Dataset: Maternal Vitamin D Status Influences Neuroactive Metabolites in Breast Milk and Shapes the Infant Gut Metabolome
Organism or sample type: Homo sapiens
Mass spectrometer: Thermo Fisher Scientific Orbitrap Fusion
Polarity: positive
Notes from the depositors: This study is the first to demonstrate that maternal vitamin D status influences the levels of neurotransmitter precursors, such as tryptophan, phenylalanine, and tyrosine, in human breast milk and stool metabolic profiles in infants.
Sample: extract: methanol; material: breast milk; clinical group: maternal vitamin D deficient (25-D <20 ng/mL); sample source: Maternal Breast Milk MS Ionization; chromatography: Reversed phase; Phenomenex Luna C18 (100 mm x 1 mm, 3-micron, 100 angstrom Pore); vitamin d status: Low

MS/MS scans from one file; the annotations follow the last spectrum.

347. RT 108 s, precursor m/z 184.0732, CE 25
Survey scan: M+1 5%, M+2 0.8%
60.0809 / 6 = C3H10N+ protonated trimethylamine
71.0731 / 2
86.0965 / 44 = C5H12N+ (loss of H3PO4)
98.9842 / 5 = H4O4P+ (loss of C5H11N)
104.1071 / 2 = C5H14NO+ choline
124.9997 / 46 = C2H6O4P+ (loss of C3H9N)
184.0732 / 100 = precursor
353. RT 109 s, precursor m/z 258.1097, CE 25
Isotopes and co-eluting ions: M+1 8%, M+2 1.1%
86.0965 / 6 = C5H12N+
104.1070 / 100 = C5H14NO+
124.9998 / 13 = C2H6O4P+
184.0732 / 11 = C5H15NO4P+ (loss of C3H6O2)
258.1099 / 33 = precursor
370. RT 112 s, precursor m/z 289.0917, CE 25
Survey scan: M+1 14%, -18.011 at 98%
61.0284 / 11 = C2H5O2+
69.0337 / 11 = C4H5O+
73.0287 / 14 = C3H5O2+
74.0827 / 11
85.0284 / 100 = C4H5O2+
91.0390 / 28 = C3H7O3+
97.0284 / 82 = C5H5O2+
109.0284 / 10 = C6H5O2+
127.0389 / 41 = C6H7O3+
139.0051 / 9
145.0495 / 43 = C6H9O4+
150.9498 / 10
153.0032 / 14 = C3H5O7+
155.0187 / 14 = C3H7O7+
171.0139 / 34 = C3H7O8+
202.0777 / 36
215.1482 / 10
227.2011 / 12
239.1130 / 12
256.3186 / 12
376. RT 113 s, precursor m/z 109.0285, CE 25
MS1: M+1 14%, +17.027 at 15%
53.0387 / 31 = C4H5+ (loss of C2O2)
55.0179 / 13 = C3H3O+ (loss of C3H2O)
55.0544 / 8
67.0543 / 35
79.0543 / 11
81.0336 / 62 = C5H5O+ (loss of CO)
81.0700 / 12
90.9478 / 10
107.0854 / 8
109.0284 / 100 = precursor
387. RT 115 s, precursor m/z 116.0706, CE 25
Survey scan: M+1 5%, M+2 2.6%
70.0651 / 100 = C4H8N+ (loss of CH2O2)
116.0705 / 37 = precursor
389. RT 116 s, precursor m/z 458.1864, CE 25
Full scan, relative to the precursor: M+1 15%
88.0757 / 7 = C4H10NO+
116.0705 / 100 = C5H10NO2+
202.0777 / 5
394. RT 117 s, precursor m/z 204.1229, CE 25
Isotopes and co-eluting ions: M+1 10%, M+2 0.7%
60.0808 / 9 = C3H10N+ protonated trimethylamine
85.0284 / 100 = C4H5O2+ acylcarnitine marker
138.0549 / 4
145.0494 / 14 = C6H9O4+ (*CC(CC(=O)O)OC(C)=O)
204.1230 / 63 = precursor
410. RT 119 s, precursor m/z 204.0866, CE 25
60.0808 / 10 = C3H10N+
85.0284 / 100 = C4H5O2+
138.0549 / 8 = C7H8NO2+ (loss of CH6O3)
144.1017 / 5
145.0494 / 14 = C6H9O4+ (loss of C2H5NO)
454. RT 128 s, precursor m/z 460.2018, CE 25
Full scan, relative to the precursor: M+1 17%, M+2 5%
72.0808 / 22
118.0861 / 100
119.0894 / 5
127.0389 / 5 = C6H7O3+
145.0494 / 7 = C6H9O4+
163.0601 / 8 = C6H11O5+
325.1131 / 5 = C12H21O10+
455. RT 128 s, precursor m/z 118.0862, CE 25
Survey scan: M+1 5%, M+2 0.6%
55.0542 / 18 = C4H7+ (loss of CH5NO2)
72.0807 / 100 = C4H10N+ (loss of CH2O2)
118.0861 / 6 = precursor
574. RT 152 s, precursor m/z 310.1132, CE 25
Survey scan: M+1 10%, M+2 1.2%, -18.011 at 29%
59.0492 / 18 = C3H7O+
60.0444 / 7 = C2H6NO+
85.0284 / 8 = C4H5O2+
112.0394 / 11 = C5H6NO2+
117.0906 / 7 = C6H13O2+
121.0283 / 37 = C7H5O2+
130.0499 / 10 = C5H8NO3+
150.0549 / 6 = C8H8NO2+
151.0391 / 12 = C8H7O3+
166.0497 / 10 = C8H8NO3+
167.0338 / 37 = C8H7O4+
172.0135 / 7
172.0605 / 11 = C7H10NO4+
173.0107 / 43
179.0340 / 19 = C9H7O4+
194.8191 / 7
196.0600 / 15 = C9H10NO4+
197.0443 / 35 = C9H9O5+
202.0777 / 20
214.0714 / 18 = C9H12NO5+ (loss of C2H8O4)
232.0818 / 16 = C9H14NO6+ (loss of C2H6O3)
241.1100 / 20
250.0917 / 10 = C9H16NO7+ (loss of C2H4O2)
256.0809 / 13 = C11H14NO6+ (loss of 3 H2O)
274.0924 / 100 = C11H16NO7+ (loss of 2 H2O)
275.0951 / 14
292.1031 / 20 = C11H18NO8+ (loss of H2O)
310.1147 / 8 = precursor
683. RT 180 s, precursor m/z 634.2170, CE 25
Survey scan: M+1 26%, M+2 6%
85.0285 / 5 = C4H5O2+
121.0284 / 5 = C7H5O2+
127.0390 / 6 = C6H7O3+
145.0495 / 8 = C6H9O4+
163.0602 / 8 = C6H11O5+
167.0339 / 13 = C8H7O4+
179.0339 / 5 = C9H7O4+
197.0444 / 10 = C9H9O5+
215.0550 / 5 = C9H11O6+
256.0815 / 7 = C11H14NO6+
274.0919 / 100 = C11H16NO7+
275.0954 / 9
292.1026 / 54 = C11H18NO8+
293.1060 / 5
325.1128 / 4 = C12H21O10+
695. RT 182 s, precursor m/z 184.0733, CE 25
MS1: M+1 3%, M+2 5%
60.0810 / 4 = C3H10N+
61.0156 / 2
62.0745 / 2
72.9374 / 4
86.0965 / 41 = C5H12N+ (loss of H3PO4)
95.0858 / 3
98.9843 / 6 = H4O4P+ (loss of C5H11N)
99.9692 / 2
104.1073 / 3 = C5H14NO+ (loss of HPO3)
113.9637 / 21
114.0957 / 2
116.9719 / 15
117.9797 / 34
123.0805 / 6
124.9998 / 45 = C2H6O4P+ (loss of C3H9N)
131.9745 / 3
132.0058 / 2
136.9529 / 3
141.9587 / 5
150.9320 / 3
150.9385 / 3
161.9696 / 5
164.9487 / 2
165.0913 / 3
184.0733 / 100 = precursor
701. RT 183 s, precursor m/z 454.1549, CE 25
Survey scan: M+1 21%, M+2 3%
121.0283 / 9 = C7H5O2+
151.0391 / 4 = C8H7O3+
167.0339 / 21 = C8H7O4+
179.0340 / 9 = C9H7O4+
197.0445 / 15 = C9H9O5+
202.0777 / 5
215.0555 / 5 = C9H11O6+
232.0814 / 5 = C9H14NO6+
256.0816 / 6 = C11H14NO6+
274.0922 / 100 = C11H16NO7+
275.0956 / 10
292.1027 / 25 = C11H18NO8+
770. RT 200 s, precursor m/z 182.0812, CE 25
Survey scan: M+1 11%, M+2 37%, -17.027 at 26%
72.9372 / 4
90.9478 / 9
91.0544 / 18 = C7H7+ (loss of C2H5NO3)
95.0492 / 9 = C6H7O+ (loss of C3H5NO2)
113.9637 / 28
119.0491 / 33 = C8H7O+ (loss of CH5NO2)
123.0441 / 47 = C7H7O2+ (loss of C2H5NO)
131.9742 / 18
136.0757 / 100 = C8H10NO+ (loss of CH2O2)
136.9532 / 5
147.0440 / 18 = C9H7O2+ (loss of H2O + NH3)
159.9691 / 8
163.9404 / 7
165.0547 / 49 = C9H9O3+ (loss of NH3)
182.0809 / 8 = precursor
1557. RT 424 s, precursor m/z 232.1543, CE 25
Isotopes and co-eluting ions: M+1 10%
60.0809 / 12 = C3H10N+
85.0284 / 100 = C4H5O2+
150.9334 / 7
173.0807 / 22 = C8H13O4+ (loss of C3H9N)
175.9357 / 6
202.0777 / 21
232.1542 / 61 = precursor
2496. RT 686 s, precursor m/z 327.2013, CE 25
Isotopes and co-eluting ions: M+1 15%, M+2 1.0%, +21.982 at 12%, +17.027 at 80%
89.0597 / 100 = C4H9O2+
98.9841 / 35
103.0389 / 5 = C4H7O3+
133.0859 / 82 = C6H13O3+
174.9920 / 12
177.1120 / 19 = C8H17O4+
202.0777 / 4
251.0000 / 6
283.1758 / 7 = C12H27O7+ (loss of C2H4O)
327.2015 / 33 = precursor
2553. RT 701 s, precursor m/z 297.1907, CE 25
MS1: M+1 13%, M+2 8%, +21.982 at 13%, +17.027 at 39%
89.0597 / 100 = C4H9O2+
105.1033 / 14
133.0856 / 68 = C6H13O3+
151.8295 / 16
195.1229 / 19 = C8H19O5+
202.0777 / 62
215.8187 / 16
283.0309 / 17
2776. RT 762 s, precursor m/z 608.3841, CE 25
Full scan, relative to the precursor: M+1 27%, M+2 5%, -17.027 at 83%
87.0442 / 12 = C4H7O2+
89.0597 / 97 = C4H9O2+ (*CCOCCO)
133.0858 / 100 = C6H13O3+ (*CCOCCOCCO)
177.1122 / 35 = C8H17O4+ (*CCOCCOCCOCCO)
202.0777 / 25
219.8526 / 7
592.4908 / 9
2810. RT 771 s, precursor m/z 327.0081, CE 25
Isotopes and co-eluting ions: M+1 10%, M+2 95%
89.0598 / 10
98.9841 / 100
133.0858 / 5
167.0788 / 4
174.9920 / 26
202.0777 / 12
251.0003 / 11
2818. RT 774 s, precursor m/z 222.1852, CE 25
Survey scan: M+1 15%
137.0960 / 4 = C9H13O+ (loss of C5H11N)
177.1272 / 100 = C12H17O+ (loss of C2H7N)
178.1307 / 5
222.1852 / 33 = precursor
2846. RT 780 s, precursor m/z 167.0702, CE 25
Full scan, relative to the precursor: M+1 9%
55.0180 / 5 = C3H3O+
67.0544 / 93 = C5H7+
73.0285 / 84 = C3H5O2+ (loss of C6H6O)
84.9598 / 21
93.0700 / 9 = C7H9+ (loss of C2H2O3)
102.9480 / 5
102.9706 / 5
107.0855 / 6
112.9764 / 5
121.0649 / 12 = C8H9O+ (loss of CH2O2)
121.1012 / 4
125.9642 / 6
126.9551 / 4
126.9720 / 8
139.0753 / 91 = C8H11O2+ (loss of CO)
167.0703 / 100 = precursor

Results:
347 (184.0732): [M]+, C5H15NO4P, C[N+](C)(C)CCOP(=O)(O)O, Phosphocholine [level 2]
353 (258.1097): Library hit: Glycero-3-phosphocholine; C8H20NO6P; [M+H]+; C[N+](C)(C)CCOP(=O)([O-])OCC(O)CO.
370 (289.0917): Ion formula C12H17O8+; adduct and structure open. (p = 1.00)
376 (109.0285): Ion formula C6H5O2+; adduct and structure open. (p = 1.00).
Structure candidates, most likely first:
- 5-Hydroxymethyl-2-furancarboxaldehyde, O=Cc1ccc(CO)o1 as [M+H-H2O]+ 0.42
- 1,4-benzoquinone, O=C1C=CC(=O)C=C1 as [M+H]+ 0.04
- something else 0.54
387 (116.0706): Ion formula C5H10NO2+; adduct and structure open. Class: Carboxylic acids and derivatives. (p = 1.00).
Structure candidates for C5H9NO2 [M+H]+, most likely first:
- Proline, O=C(O)C1CCCN1 0.34
- something else 0.66
389 (458.1864): Ion formula C17H32NO13+; adduct and structure open. (p = 0.97)
394 (204.1229): [M]+ of Acetylcarnitine (C9H18NO4); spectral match. [N+](C)(C)(C)CC(CC(=O)O)OC(C)=O Lipid shorthand: CAR 2:0. Isomers are not excluded. Class: Fatty Acyls.
410 (204.0866): Ion formula C8H14NO5+; adduct and structure open. (p = 0.92)
454 (460.2018): Precursor ion composition C17H34NO13+; no structure assigned.
455 (118.0862): Ion formula C5H12NO2+; adduct and structure open. Class: Carboxylic acids and derivatives. (p = 1.00)
574 (310.1132): C11H20NO9+; most likely C11H19NO9 as [M+H]+. No structure assigned. (p = 1.00).
Structure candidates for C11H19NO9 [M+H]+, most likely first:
- N-acetylneuraminate, CC(=O)NC1C(O)CC(O)(C(=O)O)OC1C(O)C(O)CO 0.07
- Aceneuramic acid, CC(=O)NC(C(O)CC(=O)C(=O)O)C(O)C(O)C(O)CO 0.05
- something else 0.88
683 (634.2170): [M+H]+ of C23H39NO19: Glycan 3'-Sialyllactose, CC(=O)NC1C(O)CC(OC2C(O)C(CO)OC(OC3C(CO)OC(O)C(O)C3O)C2O)(C(=O)O)OC1C(O)C(O)CO, or an isomer much like it.
Structure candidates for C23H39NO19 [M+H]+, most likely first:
- Glycan 3'-Sialyllactose, CC(=O)NC1C(O)CC(OC2C(O)C(CO)OC(OC3C(CO)OC(O)C(O)C3O)C2O)(C(=O)O)OC1C(O)C(O)CO 0.15
- 3'-Sialyllactose, CC(=O)NC1C(O)CC(OC2C(O)C(CO)OC(OC(C(O)CO)C(O)C(O)C=O)C2O)(C(=O)O)OC1C(O)C(O)CO 0.07
- Glycan 6'-Sialyllactose, CC(=O)NC1C(O)CC(OCC2OC(OC3C(CO)OC(O)C(O)C3O)C(O)C(O)C2O)(C(=O)O)OC1C(O)C(O)CO 0.06
- CC(=O)NC1C(O)CC(OC2C(O)C(CO)OC(OC3C(O)C(O)OC(CO)C3O)C2O)(C(=O)O)OC1C(O)C(O)CO 0.03
- CC(=O)NC1C(O)CC(OCC2OC(OC(C(O)CO)C(O)C(O)C=O)C(O)C(O)C2O)(C(=O)O)OC1C(O)C(O)CO 0.03
- something else 0.66
695 (184.0733): Ion formula C5H15NO4P+; adduct and structure open.
701 (454.1549): Ion formula C17H28NO13+; adduct and structure open. Class: Organooxygen compounds.
770 (182.0812): Ion formula C9H12NO3+; adduct and structure open.
1557 (232.1543): Lipid: CAR 4:0 (C11H21NO4, [M+H]+). The spectrum gives chain length, not branching or attachment site.
2496 (327.2013): Ion formula C14H31O8+; adduct and structure open. Class: Organooxygen compounds. (p = 1.00)
2553 (297.1907): Ion formula C13H29O7+; adduct and structure open. (p = 0.96).
Structure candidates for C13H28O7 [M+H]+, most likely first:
- hexaethylene glycol monomethyl ether, COCCOCCOCCOCCOCCOCCO 0.16
- something else 0.84
2776 (608.3841): Best structure, with high confidence: HO-PEG13-OH, OCCOCCOCCOCCOCCOCCOCCOCCOCCOCCOCCOCCOCCO (C26H54O14, [M+NH4]+). Class: Organooxygen compounds.
Structure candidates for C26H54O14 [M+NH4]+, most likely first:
- HO-PEG13-OH, OCCOCCOCCOCCOCCOCCOCCOCCOCCOCCOCCOCCOCCO 0.95
- something else 0.05
2810 (327.0081): Ion formula C9H19Cl3O4P+; adduct and structure open. Class: Organic phosphoric acids and derivatives. (p = 0.98).
Structure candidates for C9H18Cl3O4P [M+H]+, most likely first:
- Tris(1-chloro-2-propyl)phosphate, CC(CCl)OP(=O)(OC(C)CCl)OC(C)CCl 0.28
- bis(1-chloropropan-2-yl) 2-chloropropyl phosphate, CC(Cl)COP(=O)(OC(C)CCl)OC(C)CCl 0.05
- Tris(2-chloropropyl) phosphate, CC(Cl)COP(=O)(OCC(C)Cl)OCC(C)Cl 0.04
- something else 0.63
2818 (222.1852): Ion formula C14H24NO+; adduct and structure open. (p = 0.99)
2846 (167.0702): Ion formula C9H11O3+; adduct and structure open. (p = 1.00)
